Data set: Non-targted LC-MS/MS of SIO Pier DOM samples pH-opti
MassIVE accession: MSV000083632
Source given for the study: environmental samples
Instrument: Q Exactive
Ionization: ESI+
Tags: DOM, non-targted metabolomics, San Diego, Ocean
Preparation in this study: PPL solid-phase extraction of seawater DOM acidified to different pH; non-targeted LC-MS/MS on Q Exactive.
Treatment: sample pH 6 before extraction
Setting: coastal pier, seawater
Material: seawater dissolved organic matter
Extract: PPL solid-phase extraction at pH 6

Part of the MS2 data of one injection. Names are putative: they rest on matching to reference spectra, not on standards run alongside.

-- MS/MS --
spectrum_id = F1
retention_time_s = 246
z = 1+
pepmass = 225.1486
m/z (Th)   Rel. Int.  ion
95.0490    16         C6H7O+ (C7H14O2 lost)
95.0854    14         C7H11+ (C6H10O3 lost)
99.0439    14         C5H7O2+ (C8H14O lost)
105.0697   19         C8H9+ (C5H12O3 lost)
107.0855   27         C8H11+ (C5H10O3 lost)
109.0648   31         C7H9O+ (C6H12O2 lost)
119.0854   36         C9H11+ (C4H10O3 lost)
121.1011   22         C9H13+ (C4H8O3 lost)
123.0804   31         C8H11O+ (C5H10O2 lost)
133.0649   17
137.0961   26         C9H13O+ (C4H8O2 lost)
141.0909   22         C8H13O2+ (C5H8O lost)
145.1010   14         C11H13+ (C2H8O3 lost)
147.0802   13         C10H11O+ (C3H10O2 lost)
147.1167   58         C11H15+ (C2H6O3 lost)
149.0961   29         C10H13O+ (C3H8O2 lost)
151.0754   16         C9H11O2+ (C4H10O lost)
153.1273   18         C10H17O+ (C3H4O2 lost)
161.0961   21         C11H13O+ (C2H8O2 lost)
161.1323   23         C12H17+ (CH2O2 + H2O lost)
165.0910   20         C10H13O2+ (C3H8O lost)
165.1273   100        C11H17O+ (C2H4O2 lost)
171.1167   20         C13H15+ (3 H2O lost)
180.1017   14
189.1272   82         C13H17O+ (2 H2O lost)
207.0922   31
207.1372   43         C13H19O2+ (H2O lost)
208.0966   14
Annotation: Composition C13H21O3+; not identified further.

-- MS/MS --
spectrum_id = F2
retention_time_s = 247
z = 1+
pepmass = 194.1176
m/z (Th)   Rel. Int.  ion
91.0542    2          C7H7+ (C4H9NO2 lost)
100.0392   3          C4H6NO2+ (C7H10 lost)
101.0425   2
107.0489   2          C7H7O+ (C4H9NO lost)
107.0856   3          C8H11+ (C3H5NO2 lost)
110.0600   19         C6H8NO+ (C5H8O lost)
111.9681   3
117.0699   2          C9H9+ (C2H7NO2 lost)
120.0807   2          C8H10N+ (C3H6O2 lost)
131.0685   2
134.0963   1          C9H12N+ (C2H4O2 lost)
135.0439   25         C8H7O2+ (C3H9N lost)
135.0803   1          C9H11O+ (C2H5NO lost)
136.0754   2          C8H10NO+ (C3H6O lost)
141.9704   2
148.0755   2          C9H10NO+ (C2H6O lost)
149.0597   2          C9H9O2+ (C2H7N lost)
149.0794   5
149.0960   2          C10H13O+ (CH3NO lost)
150.0911   1          C9H12NO+ (C2H4O lost)
151.0514   2
152.1065   3          C9H14NO+ (C2H2O lost)
153.0905   1          C9H13O2+ (C2H3N lost)
166.1224   1          C10H16NO+ (CO lost)
170.9736   2
176.0701   3
176.1068   8          C11H14NO+ (H2O lost)
194.1175   100        precursor
Annotation: Composition C11H16NO2+; not identified further.

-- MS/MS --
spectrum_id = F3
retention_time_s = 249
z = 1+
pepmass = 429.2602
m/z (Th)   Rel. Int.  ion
93.0697    3
95.0856    4          C7H11+
103.0390   8          C4H7O3+
105.0702   5          C8H9+
107.0494   5          C7H7O+
107.0853   4          C8H11+
119.0856   6          C9H11+
121.0646   5          C8H9O+
121.1009   5          C9H13+
124.0756   8          C7H10NO+
136.1122   5          C9H14N+
139.0989   4
147.1166   9          C11H15+
148.0755   11         C9H10NO+
149.1323   3
166.0860   19         C9H12NO2+
175.1115   6          C12H15O+
183.1136   4
184.0965   4
192.1383   7          C12H18NO+
193.1224   4          C12H17O2+
201.1246   3
202.1072   4          C9H16NO4+
357.2177   4          C21H29N2O3+ (H8O4 lost)
375.2273   15         C21H31N2O4+ (3 H2O lost)
393.2382   52         C21H33N2O5+ (2 H2O lost)
411.2486   100        C21H35N2O6+ (H2O lost)
429.2597   31         precursor
Annotation: C21H37N2O7+; most likely C21H36N2O7 as [M+H]+. No structure assigned.

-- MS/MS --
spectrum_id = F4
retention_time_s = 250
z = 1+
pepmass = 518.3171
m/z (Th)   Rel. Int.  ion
87.0441    27         C4H7O2+
89.0597    72         C4H9O2+
103.0389   100        C4H7O3+
103.0753   3
107.0706   3
121.0857   3
131.0701   12         C6H11O3+
133.0858   70         C6H13O3+
147.0654   14         C6H11O4+
163.0963   5          C7H15O4+
175.0965   8          C8H15O4+
177.1120   22         C8H17O4+
191.0907   8          C8H15O5+
207.1230   6          C9H19O5+
221.1380   3
235.1170   11         C10H19O6+
279.1432   4
283.1739   2
427.2536   3
473.2587   28         C20H41O12+ (C2H7N lost)
518.3198   30         precursor
Annotation: C22H48NO12+; most likely C22H44O12 as [M+NH4]+. No structure assigned. Class: Carboxylic acids and derivatives.
Chance of each structure for C22H44O12 [M+NH4]+: CCOC(=O)COCCOCCOCCOCCOCCOCCOCCOCCOCCO (in silico) 0.20 | COC(=O)CCOCCOCCOCCOCCOCCOCCOCCOCCOCCO 0.03 | other 0.77

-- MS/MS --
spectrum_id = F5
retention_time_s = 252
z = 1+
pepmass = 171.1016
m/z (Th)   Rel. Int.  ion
83.0856    25         C6H11+ (C3H4O3 lost)
89.0709    4
93.0698    27         C7H9+ (C2H6O3 lost)
97.0075    6
107.0854   42         C8H11+ (CH2O2 + H2O lost)
111.0803   100        C7H11O+ (C2H4O2 lost)
120.0235   5
125.0959   88         C8H13O+ (CH2O2 lost)
130.0078   8
135.0802   4          C9H11O+ (2 H2O lost)
148.0183   13
153.0909   29         C9H13O2+ (H2O lost)
171.1012   3          precursor
Annotation: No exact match. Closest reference: 3-phenyllactic acid, O=C(O)C(O)Cc1ccccc1 ([M+H]+ 167.0703), shifted by +4.0313 (+H4). So [M+H]+ of C9H14O3. Probably four more hydrogens; the site is not known. Treat the relationship as a lead only.

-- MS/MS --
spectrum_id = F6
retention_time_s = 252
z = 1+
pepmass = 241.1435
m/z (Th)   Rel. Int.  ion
95.0491    20         C6H7O+ (C7H14O3 lost)
95.0854    31         C7H11+ (C6H10O4 lost)
101.0232   20         C4H5O3+ (C9H16O lost)
107.0854   22         C8H11+ (C5H10O4 lost)
109.1011   16         C8H13+ (C5H8O4 lost)
113.0960   17         C7H13O+ (C6H8O3 lost)
119.0854   24         C9H11+ (C4H10O4 lost)
121.1010   47         C9H13+ (C4H8O4 lost)
123.0804   31         C8H11O+ (C5H10O3 lost)
123.1167   19         C9H15+ (C4H6O4 lost)
125.0959   14         C8H13O+ (C5H8O3 lost)
133.1011   19         C10H13+ (C3H8O4 lost)
135.1166   21         C10H15+ (C3H6O4 lost)
137.0959   13         C9H13O+ (C4H8O3 lost)
139.0752   17         C8H11O2+ (C5H10O2 lost)
145.1010   17         C11H13+ (C2H8O4 lost)
149.0961   16         C10H13O+ (C3H8O3 lost)
159.1167   28         C12H15+ (CH6O4 lost)
161.1324   14         C12H17+ (CH4O4 lost)
163.0752   15         C10H11O2+ (C3H10O2 lost)
163.1116   41         C11H15O+ (C2H6O3 lost)
165.0910   18         C10H13O2+ (C3H8O2 lost)
177.1272   28         C12H17O+ (CH2O2 + H2O lost)
181.1221   15         C11H17O2+ (C2H4O2 lost)
187.1113   18         C13H15O+ (3 H2O lost)
205.1221   100        C13H17O2+ (2 H2O lost)
223.1326   71         C13H19O3+ (H2O lost)
241.1428   45         precursor
Annotation: Composition C13H21O4+; not identified further.

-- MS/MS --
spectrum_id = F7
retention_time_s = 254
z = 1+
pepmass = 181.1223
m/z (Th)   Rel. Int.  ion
79.0543    12         C6H7+ (C5H10O2 lost)
81.0701    12         C6H9+ (C5H8O2 lost)
83.0492    25         C5H7O+ (C6H10O lost)
93.0698    35         C7H9+ (C4H8O2 lost)
95.0491    17         C6H7O+ (C5H10O lost)
95.0854    16         C7H11+ (C4H6O2 lost)
97.0647    16         C6H9O+ (C5H8O lost)
97.9913    15
105.0693   10         C8H9+ (C3H8O2 lost)
107.0854   21         C8H11+ (C3H6O2 lost)
109.0644   8          C7H9O+ (C4H8O lost)
111.9679   8
116.0019   10
119.0856   12         C9H11+ (C2H6O2 lost)
121.0646   16         C8H9O+ (C3H8O lost)
121.1010   81         C9H13+ (C2H4O2 lost)
123.0802   80         C8H11O+ (C3H6O lost)
125.0596   79         C7H9O2+ (C4H8 lost)
135.0797   25         C9H11O+ (C2H6O lost)
135.1163   16         C10H15+ (CH2O2 lost)
138.0907   8
139.1116   26         C9H15O+ (C2H2O lost)
140.1067   12
145.1009   17         C11H13+ (2 H2O lost)
163.0753   13
163.1115   100        C11H15O+ (H2O lost)
164.0702   38
181.1214   81         precursor
Annotation: Composition C11H17O2+; not identified further. Co-elutes with F6, which gives this ion as a fragment: possibly formed in the source.

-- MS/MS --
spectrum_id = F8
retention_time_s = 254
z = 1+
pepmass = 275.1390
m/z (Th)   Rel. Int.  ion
122.0597   2
138.0912   9          C8H12NO+ (C7H7NO2 lost)
146.0598   2
159.1167   2
184.1119   2
187.1116   2
188.1064   4
200.0937   4
202.1219   3
204.1391   2
206.1167   2
212.1069   12         C14H14NO+ (CH5NO2 lost)
214.1231   7          C14H16NO+ (CH3NO2 lost)
216.1023   3
228.0889   24         C13H12N2O2+•
229.0972   24         C13H13N2O2+ (C2H6O lost)
229.1328   8          C14H17N2O+ (CH2O2 lost)
230.1173   8          C14H16NO2+ (CH3NO lost)
239.1178   4
240.1018   4
242.1046   38         C14H14N2O2+•
257.1283   100        C15H17N2O2+ (H2O lost)
258.1118   3
275.1387   53         precursor
Annotation: Composition C15H19N2O3+; not identified further.

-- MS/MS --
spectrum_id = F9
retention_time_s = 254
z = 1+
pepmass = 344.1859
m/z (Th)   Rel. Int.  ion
148.1118   60         C10H14N+ (C10H12O4 lost)
243.1009   2
263.1287   1
291.1229   1
303.1291   1
309.1331   2
326.1740   2
327.1424   1
344.1856   100        precursor
Annotation: Best ion formula, uncertain: C20H26NO4+.

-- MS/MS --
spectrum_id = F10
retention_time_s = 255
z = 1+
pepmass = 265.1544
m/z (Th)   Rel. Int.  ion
93.0697    5          C7H9+ (C7H12N2O3 lost)
119.0854   5          C9H11+ (C5H10N2O3 lost)
121.1011   10         C9H13+ (C5H8N2O3 lost)
133.1008   5          C10H13+ (C4H8N2O3 lost)
135.1164   5          C10H15+ (C4H6N2O3 lost)
147.1166   50         C11H15+ (C3H6N2O3 lost)
149.1323   34         C11H17+ (C3H4N2O3 lost)
159.1168   6          C12H15+ (C2H6N2O3 lost)
161.0596   5          C10H9O2+ (C4H12N2O lost)
163.0748   4          C10H11O2+ (C4H10N2O lost)
175.1118   6          C12H15O+ (C2H6N2O2 lost)
176.1068   15         C11H14NO+ (C3H7NO2 lost)
178.1222   7          C11H16NO+ (C3H5NO2 lost)
187.1112   6          C13H15O+ (CH6N2O2 lost)
189.0906   5          C12H13O2+ (C2H8N2O lost)
192.1380   23         C12H18NO+ (C2H3NO2 lost)
201.1275   7
203.1055   9          C13H15O2+ (CH6N2O lost)
205.1217   7          C13H17O2+ (CH4N2O lost)
206.0966   17
207.0989   31
219.1347   4
220.1328   12         C13H18NO2+ (CH3NO lost)
224.1276   4          C12H18NO3+ (C2H3N lost)
229.1210   7
247.1423   12
248.1279   100        C14H18NO3+ (NH3 lost)
265.1562   18         precursor
Annotation: Composition C14H21N2O3+; not identified further.

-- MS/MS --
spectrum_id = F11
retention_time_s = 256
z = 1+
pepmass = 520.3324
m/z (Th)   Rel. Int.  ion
87.0440    9          C4H7O2+
89.0597    100        C4H9O2+
131.0701   3          C6H11O3+
133.0857   71         C6H13O3+
175.0964   2          C8H15O4+
177.1119   21         C8H17O4+
221.1382   3          C10H21O5+
283.1749   2
503.3057   13         C22H47O12+ (NH3 lost)
Annotation: Level 2: undecaethylene glycol | C22H46O12 | [M+NH4]+ | OCCOCCOCCOCCOCCOCCOCCOCCOCCOCCOCCO Stereochemistry is not determined.

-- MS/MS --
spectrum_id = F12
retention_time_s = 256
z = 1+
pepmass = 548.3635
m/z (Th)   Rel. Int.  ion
87.0440    10         C4H7O2+
89.0597    100        C4H9O2+
103.0389   5          C4H7O3+
107.0701   3
130.0862   3
131.0702   5          C6H11O3+
133.0858   87         C6H13O3+
175.0962   3
177.1120   31         C8H17O4+
221.1382   6          C10H21O5+
283.1742   4
327.2005   2
415.2529   2
459.2793   3
503.3057   23         C22H47O12+ (C2H7N lost)
548.3637   16         precursor
Annotation: C24H54NO12+; most likely C24H50O12 as [M+NH4]+. No structure assigned. Class: Organooxygen compounds.
Chance of each structure for C24H50O12 [M+NH4]+: CCOCCOCCOCCOCCOCCOCCOCCOCCOCCOCCOCCO (in silico) 0.13 | other 0.87

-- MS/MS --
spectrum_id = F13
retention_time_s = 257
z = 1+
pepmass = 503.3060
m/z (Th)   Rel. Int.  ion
87.0440    10         C4H7O2+
89.0597    100        C4H9O2+
131.0701   3          C6H11O3+
133.0858   62         C6H13O3+
177.1119   15         C8H17O4+
Annotation: Level 2: undecaethylene glycol | C22H46O12 | [M+H]+ | OCCOCCOCCOCCOCCOCCOCCOCCOCCOCCOCCO May be an in-source fragment of F12.

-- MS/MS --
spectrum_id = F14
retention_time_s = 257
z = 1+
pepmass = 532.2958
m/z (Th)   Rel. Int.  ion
86.0966    4
87.0441    8          C4H7O2+
89.0597    14         C4H9O2+
95.0491    7          C6H7O+
103.0389   100        C4H7O3+
103.0753   13         C5H11O2+
105.0701   4
117.0912   4          C6H13O2+
121.0652   5          C8H9O+
131.0704   4          C6H11O3+
133.0854   13         C6H13O3+
147.0648   18         C6H11O4+
147.1014   5          C7H15O3+
151.0756   4          C9H11O2+
153.1930   4
163.0962   5          C7H15O4+
164.0709   5          C9H10NO2+
167.2171   4
173.0976   5
177.1127   4          C8H17O4+
191.0916   11         C8H15O5+
207.1225   5          C9H19O5+
235.1181   13         C10H19O6+
279.1440   6          C12H23O7+
411.1086   5
441.2300   5
487.2383   10         C20H39O13+ (C2H7N lost)
532.3007   24         precursor
Annotation: C22H46NO13+; most likely C22H42O13 as [M+NH4]+. No structure assigned. Class: Carboxylic acids and derivatives.
Chance of each structure for C22H42O13 [M+NH4]+: COC(=O)CCOCCOCCOCCOCCOCCOCCOCCOCCOCC(=O)O 0.17 | O=CCOCCOCCOCCOCCOCCOCCOCCOCCOCCOCC(=O)O 0.17 | COC(=O)COCCOCCOCCOCCOCCOCCOCCOCCOCC(=O)OC 0.06 | CC(=O)OCCOCCOCCOCCOCCOCCOCCOCCOCCOCC(=O)O 0.06 | other 0.54

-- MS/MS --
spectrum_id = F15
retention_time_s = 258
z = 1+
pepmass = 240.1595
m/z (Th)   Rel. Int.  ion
79.0543    9          C6H7+ (C7H15NO3 lost)
80.0497    9          C5H6N+ (C8H16O3 lost)
81.0700    10         C6H9+ (C7H13NO3 lost)
84.0807    8          C5H10N+ (C8H12O3 lost)
89.0596    12
93.0700    8          C7H9+ (C6H13NO3 lost)
94.0651    14         C6H8N+ (C7H14O3 lost)
95.0854    8          C7H11+ (C6H11NO3 lost)
96.0806    19         C6H10N+ (C7H12O3 lost)
105.0699   9          C8H9+ (C5H13NO3 lost)
108.0806   8          C7H10N+ (C6H12O3 lost)
109.0648   8          C7H9O+ (C6H13NO2 lost)
126.0913   14         C7H12NO+ (C6H10O2 lost)
133.0854   9
135.1167   8          C10H15+ (C3H7NO3 lost)
145.1009   19         C11H13+ (C2H9NO3 lost)
152.1061   11         C9H14NO+ (C4H8O2 lost)
159.1167   13         C12H15+ (CH7NO3 lost)
176.1429   12         C12H18N+ (CH2O2 + H2O lost)
178.0860   10         C10H12NO2+ (C3H10O lost)
180.1378   8          C11H18NO+ (C2H4O2 lost)
187.1117   8          C13H15O+ (2 H2O + NH3 lost)
194.1537   13         C12H20NO+ (CH2O2 lost)
195.1232   26
204.1380   98         C13H18NO+ (2 H2O lost)
222.1141   16
222.1485   100        C13H20NO2+ (H2O lost)
223.0961   9
Annotation: Composition C13H22NO3+; not identified further.

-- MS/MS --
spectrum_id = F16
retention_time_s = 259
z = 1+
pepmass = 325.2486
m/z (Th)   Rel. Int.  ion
81.0700    7          C6H9+
84.0808    4
85.0648    11         C5H9O+
93.0697    3
95.0491    3
107.0853   3
109.0646   11         C7H9O+
114.0912   92         C6H12NO+
127.0752   14         C7H11O2+ (C11H22N2O lost)
131.1177   97         C6H15N2O+ (C12H18O2 lost)
143.1177   8          C7H15N2O+ (C11H18O2 lost)
157.1006   3
161.0958   3
173.0959   3
173.1323   3
199.1803   16         C11H23N2O+ (C7H10O2 lost)
201.1269   3
243.1381   4
257.1857   32         C13H25N2O3+ (C5H8 lost)
261.1491   3
271.1329   4
280.1544   3
289.1082   4
289.1443   5
307.1255   5
307.1555   7
308.1498   3
325.2493   100        precursor
Annotation: Composition C18H33N2O3+; not identified further.

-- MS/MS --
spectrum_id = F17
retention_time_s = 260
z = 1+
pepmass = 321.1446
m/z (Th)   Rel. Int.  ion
109.0646   3
122.0599   17         C7H8NO+ (C9H13NO4 lost)
135.0803   2
136.0757   12         C8H10NO+ (C8H11NO4 lost)
138.0911   2
145.1013   3
147.0805   2
157.1011   3
159.1166   2
164.0704   100        C9H10NO2+ (C7H11NO3 lost)
182.0810   77         C9H12NO3+ (C7H9NO2 lost)
187.1116   2
199.1115   2
201.1270   2
232.1332   2
239.1430   2
243.1113   3
243.1376   2
257.1183   3
257.1525   3
275.1345   3
280.1548   3
285.1486   5
303.1298   8
303.1622   8
Annotation: Composition C16H21N2O5+; not identified further.

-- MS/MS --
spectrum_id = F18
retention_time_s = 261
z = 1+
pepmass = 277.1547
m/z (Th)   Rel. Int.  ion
109.0647   4          C7H9O+ (C8H12N2O2 lost)
122.0600   3
124.0756   25         C7H10NO+ (C8H11NO2 lost)
133.1010   3
136.0753   4          C8H10NO+ (C7H11NO2 lost)
147.1165   7          C11H15+ (C4H6N2O3 lost)
151.1116   5          C10H15O+ (C5H6N2O2 lost)
161.0959   8          C11H13O+ (C4H8N2O2 lost)
161.1319   5          C12H17+ (C3H4N2O3 lost)
162.1273   3
165.0542   3
175.1116   3
176.1430   6          C12H18N+ (C3H3NO3 lost)
179.1070   3
189.1267   5          C13H17O+ (C2H4N2O2 lost)
190.1223   17         C12H16NO+ (C3H5NO2 lost)
203.1059   3
204.1380   20         C13H18NO+ (C2H3NO2 lost)
214.1226   3
221.1169   8          C13H17O3+ (C2H4N2 lost)
231.1131   3
232.1330   74         C14H18NO2+ (CH3NO lost)
236.1282   3
245.1725   2
259.1069   4
259.1428   9
260.1271   3
277.1544   100        precursor
Annotation: C15H21N2O3+; most likely C15H20N2O3 as [M+H]+. No structure assigned.

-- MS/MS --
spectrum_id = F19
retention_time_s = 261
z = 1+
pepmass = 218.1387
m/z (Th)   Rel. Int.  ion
95.0854    9          C7H11+ (C3H9NO4 lost)
97.0647    22         C6H9O+ (C4H11NO3 lost)
113.0959   12         C7H13O+ (C3H7NO3 lost)
115.0752   5          C6H11O2+ (C4H9NO2 lost)
143.0702   4          C7H11O3+ (C3H9NO lost)
155.1064   100        C9H15O2+ (CH5NO2 lost)
201.1116   15         C10H17O4+ (NH3 lost)
Annotation: Composition C10H20NO4+; not identified further.

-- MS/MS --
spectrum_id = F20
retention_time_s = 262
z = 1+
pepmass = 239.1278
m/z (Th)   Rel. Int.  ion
83.0491    24         C5H7O+ (C8H12O3 lost)
89.0597    23
93.0697    36         C7H9+ (C6H10O4 lost)
95.0490    28         C6H7O+ (C7H12O3 lost)
95.0855    30         C7H11+ (C6H8O4 lost)
105.0699   28         C8H9+ (C5H10O4 lost)
107.0854   40         C8H11+ (C5H8O4 lost)
109.0647   38         C7H9O+ (C6H10O3 lost)
109.1011   27
111.0803   30
119.0853   34         C9H11+ (C4H8O4 lost)
123.0801   29         C8H11O+ (C5H8O3 lost)
133.1010   49         C10H13+ (C3H6O4 lost)
135.0803   47         C9H11O+ (C4H8O3 lost)
137.0593   32
137.0960   45         C9H13O+ (C4H6O3 lost)
151.1115   31         C10H15O+ (C3H4O3 lost)
157.1011   28         C12H13+ (CH6O4 lost)
161.0959   75         C11H13O+ (C2H6O3 lost)
163.0754   41         C10H11O2+ (C3H8O2 lost)
175.1117   74         C12H15O+ (CH2O2 + H2O lost)
178.0858   46
179.1062   68         C11H15O2+ (C2H4O2 lost)
193.1217   45         C12H17O2+ (CH2O2 lost)
194.1170   24
203.1061   57         C13H15O2+ (2 H2O lost)
221.0922   61
221.1174   100        C13H17O3+ (H2O lost)
Annotation: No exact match. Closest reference: artemisinin, CC1CCC2C(C)C(=O)OC3OC4(C)CCC1C32OO4 ([M+H-H2O]+ 265.1434), shifted by -26.0157 (-C2H2). Ion formula C13H19O4+. Treat the relationship as a lead only.
